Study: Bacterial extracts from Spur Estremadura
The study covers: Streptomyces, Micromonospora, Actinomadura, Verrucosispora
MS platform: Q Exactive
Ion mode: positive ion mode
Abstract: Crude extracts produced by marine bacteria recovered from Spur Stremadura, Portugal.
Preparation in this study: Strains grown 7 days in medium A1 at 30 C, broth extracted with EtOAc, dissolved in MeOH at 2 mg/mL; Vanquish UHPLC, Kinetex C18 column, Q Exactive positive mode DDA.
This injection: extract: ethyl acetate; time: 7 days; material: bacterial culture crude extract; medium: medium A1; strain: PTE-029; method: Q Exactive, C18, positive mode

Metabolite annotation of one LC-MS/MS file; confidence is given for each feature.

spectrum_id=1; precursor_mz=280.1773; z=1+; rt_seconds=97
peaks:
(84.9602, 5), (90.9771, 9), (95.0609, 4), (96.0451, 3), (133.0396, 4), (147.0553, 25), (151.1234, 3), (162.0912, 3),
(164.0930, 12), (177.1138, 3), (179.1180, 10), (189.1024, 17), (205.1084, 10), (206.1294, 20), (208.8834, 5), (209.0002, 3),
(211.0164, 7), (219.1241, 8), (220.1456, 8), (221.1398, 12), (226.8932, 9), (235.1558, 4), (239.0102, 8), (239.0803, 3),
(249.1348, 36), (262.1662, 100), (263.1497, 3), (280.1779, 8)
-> Ion formula probably C13H22N5O2+. Confidence 0.76.
Assigned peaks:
- m/z 280.1779 C13H22N5O2+ (precursor)
- m/z 262.1662 C13H20N5O+ loss of H2O
- m/z 249.1348 C12H17N4O2+ loss of CH5N
- m/z 220.1456 C12H18N3O+ loss of CH4N2O
- m/z 219.1241 C11H15N4O+ loss of C2H7NO
- m/z 206.1294 C11H16N3O+ loss of C2H6N2O
- m/z 205.1084 C10H13N4O+ loss of C3H9NO
- m/z 189.1024 C11H13N2O+ loss of C2H9N3O
- m/z 179.1180 C10H15N2O+
- m/z 164.0930 C7H10N5+
- m/z 147.0553 C8H7N2O+
- m/z 95.0609 C5H7N2+

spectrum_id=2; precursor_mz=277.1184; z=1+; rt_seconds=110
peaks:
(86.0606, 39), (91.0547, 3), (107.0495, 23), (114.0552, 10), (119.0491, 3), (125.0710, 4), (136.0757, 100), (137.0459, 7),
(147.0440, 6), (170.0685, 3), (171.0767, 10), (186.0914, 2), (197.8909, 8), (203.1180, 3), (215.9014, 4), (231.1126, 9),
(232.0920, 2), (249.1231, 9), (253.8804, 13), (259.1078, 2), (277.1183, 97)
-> Ion formula C14H17N2O4+; adduct and structure open. Class: Carboxylic acids and derivatives. Confidence 1.00.
Assigned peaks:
- m/z 277.1183 C14H17N2O4+ (precursor)
- m/z 249.1231 C13H17N2O3+ loss of CO
- m/z 231.1126 C13H15N2O2+ loss of CH2O2
- m/z 171.0767 C7H11N2O3+
- m/z 147.0440 C9H7O2+
- m/z 136.0757 C8H10NO+
- m/z 114.0552 C5H8NO2+
- m/z 107.0495 C7H7O+
- m/z 86.0606 C4H8NO+

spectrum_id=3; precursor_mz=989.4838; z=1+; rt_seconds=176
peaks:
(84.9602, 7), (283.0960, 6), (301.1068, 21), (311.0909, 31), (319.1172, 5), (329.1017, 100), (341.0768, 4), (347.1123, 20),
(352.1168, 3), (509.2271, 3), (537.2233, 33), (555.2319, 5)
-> Unassigned.

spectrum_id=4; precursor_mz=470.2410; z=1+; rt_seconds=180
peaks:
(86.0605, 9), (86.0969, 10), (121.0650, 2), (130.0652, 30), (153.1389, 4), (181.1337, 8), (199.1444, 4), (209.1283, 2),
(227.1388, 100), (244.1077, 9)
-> Ion formula C24H32N5O5+; adduct and structure open. Class: Carboxylic acids and derivatives. Confidence 0.97.
Assigned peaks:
- m/z 244.1077 C13H14N3O2+
- m/z 227.1388 C11H19N2O3+
- m/z 181.1337 C10H17N2O+
- m/z 153.1389 C9H17N2+
- m/z 130.0652 C9H8N+
- m/z 86.0969 C5H12N+
- m/z 86.0605 C4H8NO+

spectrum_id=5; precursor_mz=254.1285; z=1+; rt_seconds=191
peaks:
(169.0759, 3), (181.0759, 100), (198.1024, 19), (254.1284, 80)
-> C15H16N3O+; most likely C15H15N3O as [M+H]+. No structure assigned. Confidence 0.93.
Assigned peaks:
- m/z 254.1284 C15H16N3O+ (precursor)
- m/z 198.1024 C12H12N3+ loss of C3H4O
- m/z 181.0759 C12H9N2+ loss of C3H7NO
Structure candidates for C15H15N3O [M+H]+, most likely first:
- 17% CCC(=O)NCc1nccc2c1[nH]c1ccccc12 (in silico)
- 83% not listed
